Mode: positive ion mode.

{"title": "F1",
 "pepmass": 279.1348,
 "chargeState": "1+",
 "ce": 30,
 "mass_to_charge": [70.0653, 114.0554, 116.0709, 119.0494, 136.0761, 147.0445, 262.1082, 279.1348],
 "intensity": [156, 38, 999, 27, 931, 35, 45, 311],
 "ann": ["C4H8N+ pyrrolinium (proline/pyrrolidine immonium)", "C5H8NO2+", "C5H10NO2+", "C8H7O+", "C8H10NO+ tyrosine immonium", "C9H7O2+", "C14H16NO4+ (NH3 lost)", "C14H19N2O4+ (precursor)"]}
ID: [M+H]+ of tyrosyl-proline (C14H18N2O4); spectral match. NC(Cc1ccc(O)cc1)C(=O)N1CCCC1C(=O)O. Compound class: Organic acids and derivatives > Carboxylic acids and derivatives. Observed at 455 s.

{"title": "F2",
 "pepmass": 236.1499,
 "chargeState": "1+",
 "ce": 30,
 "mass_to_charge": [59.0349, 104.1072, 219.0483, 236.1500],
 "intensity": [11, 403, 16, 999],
 "ann": ["", "C5H14NO+", "", "C10H22NO5+ (precursor)"]}
ID: Tentative composition C10H22NO5+. Observed at 456 s.

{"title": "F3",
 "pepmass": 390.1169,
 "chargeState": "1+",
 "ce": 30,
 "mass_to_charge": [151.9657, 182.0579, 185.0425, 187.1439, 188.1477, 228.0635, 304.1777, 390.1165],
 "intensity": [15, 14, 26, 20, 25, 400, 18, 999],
 "ann": ["", "", "C6H10NaO5+", "", "", "C11H11NNaO3+", "", "C17H21NNaO8+ (precursor)"]}
ID: Likely formula C17H21NO8 ([M+Na]+, ion C17H21NNaO8+). Likely class: Indoles and derivatives. Observed at 457 s.
Candidates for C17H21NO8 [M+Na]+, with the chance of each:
  0.17 O=C(O)C(Cc1c[nH]c2ccccc12)OC1OC(CO)C(O)C(O)C1O (in silico)
  0.83 something else

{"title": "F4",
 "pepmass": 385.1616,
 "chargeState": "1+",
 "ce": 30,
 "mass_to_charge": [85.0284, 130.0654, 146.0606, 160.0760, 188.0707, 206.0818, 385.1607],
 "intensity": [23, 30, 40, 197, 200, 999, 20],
 "ann": ["", "", "C9H8NO+", "C10H10NO+", "C11H10NO2+", "C11H12NO3+", "C17H25N2O8+ (precursor)"]}
ID: Likely formula C17H21NO8 ([M+NH4]+, ion C17H25N2O8+). Likely class: Indoles and derivatives. Observed at 457 s.
Candidates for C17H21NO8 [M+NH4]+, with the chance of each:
  0.12 O=C(O)C(Cc1c[nH]c2ccccc12)OC1OC(CO)C(O)C(O)C1O (in silico)
  0.88 something else

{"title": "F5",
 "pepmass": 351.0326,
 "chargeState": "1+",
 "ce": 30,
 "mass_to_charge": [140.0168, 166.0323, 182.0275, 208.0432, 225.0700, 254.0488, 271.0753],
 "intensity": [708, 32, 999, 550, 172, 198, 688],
 "ann": ["C6H6NOS+", "", "C8H8NO2S+", "C10H10NO2S+", "C10H13N2O2S+", "C11H12NO4S+ (H3NO3S lost)", "C11H15N2O4S+ (SO3 lost)"]}
ID: Likely formula C11H14N2O7S2 ([M+H]+, ion C11H15N2O7S2+). Likely class: Carboxylic acids and derivatives. Observed at 458 s.
Candidates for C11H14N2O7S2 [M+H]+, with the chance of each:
  0.20 CC(=O)Nc1ccc(OS(=O)(=O)O)c(SCC(N)C(=O)O)c1 (in silico)
  0.80 something else

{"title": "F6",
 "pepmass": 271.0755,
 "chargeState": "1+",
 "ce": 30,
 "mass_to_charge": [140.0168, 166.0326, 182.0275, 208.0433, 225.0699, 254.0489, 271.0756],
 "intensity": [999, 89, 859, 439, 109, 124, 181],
 "ann": ["C6H6NOS+", "C8H8NOS+", "C8H8NO2S+ (C3H7NO2 lost)", "C10H10NO2S+ (CH5NO2 lost)", "C10H13N2O2S+ (CH2O2 lost)", "C11H12NO4S+ (NH3 lost)", "C11H15N2O4S+ (precursor)"]}
ID: Composition C11H15N2O4S+; not identified further. Likely class: Carboxylic acids and derivatives. Observed at 462 s.

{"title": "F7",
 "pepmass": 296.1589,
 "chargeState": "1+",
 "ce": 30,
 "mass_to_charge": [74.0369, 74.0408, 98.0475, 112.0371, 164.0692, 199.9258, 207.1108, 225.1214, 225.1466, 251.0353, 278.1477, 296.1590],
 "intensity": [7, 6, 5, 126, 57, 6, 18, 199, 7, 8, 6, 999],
 "ann": ["", "", "", "C3H7NNaO2+", "C7H11NNaO2+", "", "C9H16N2NaO2+ (C3H7NO2 lost)", "C9H18N2NaO3+ (C3H5NO lost)", "", "", "", "C12H23N3NaO4+ (precursor)"]}
ID: Likely formula C12H23N3O4 ([M+Na]+, ion C12H23N3NaO4+). Observed at 463 s.
Candidates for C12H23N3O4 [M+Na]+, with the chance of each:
  0.24 Ala-Leu-Ala, CC(C)CC(NC(=O)C(C)N)C(=O)NC(C)C(=O)O
  0.04 Ala-Ile-Ala, CCC(C)C(NC(=O)C(C)N)C(=O)NC(C)C(=O)O
  0.72 something else

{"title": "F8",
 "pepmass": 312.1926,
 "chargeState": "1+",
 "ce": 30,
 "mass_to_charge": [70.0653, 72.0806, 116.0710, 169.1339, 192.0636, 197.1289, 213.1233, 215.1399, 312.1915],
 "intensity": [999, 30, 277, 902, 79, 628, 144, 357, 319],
 "ann": ["C4H8N+", "C4H10N+", "C5H10NO2+", "C9H17N2O+", "", "C10H17N2O2+", "C10H17N2O3+ (C5H9NO lost)", "", "C15H26N3O4+ (precursor)"]}
ID: Tentative: Val-pro-pro (C15H25N3O4, [M+H]+), CC(C)C(N)C(=O)N1CCCC1C(=O)N1CCCC1C(=O)O, or a close isomer. (Polypeptides). Observed at 464 s.

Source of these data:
Species: Homo sapiens
Mass spectrometer: Thermo Q Exactive Plus Orbitrap
Study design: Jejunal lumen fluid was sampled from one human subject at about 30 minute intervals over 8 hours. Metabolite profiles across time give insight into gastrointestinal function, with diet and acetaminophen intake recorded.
Time: time point 13
Method: HILIC, positive mode
Material: jejunum lumen supernatant
Run details: factor: Time point 13
Study: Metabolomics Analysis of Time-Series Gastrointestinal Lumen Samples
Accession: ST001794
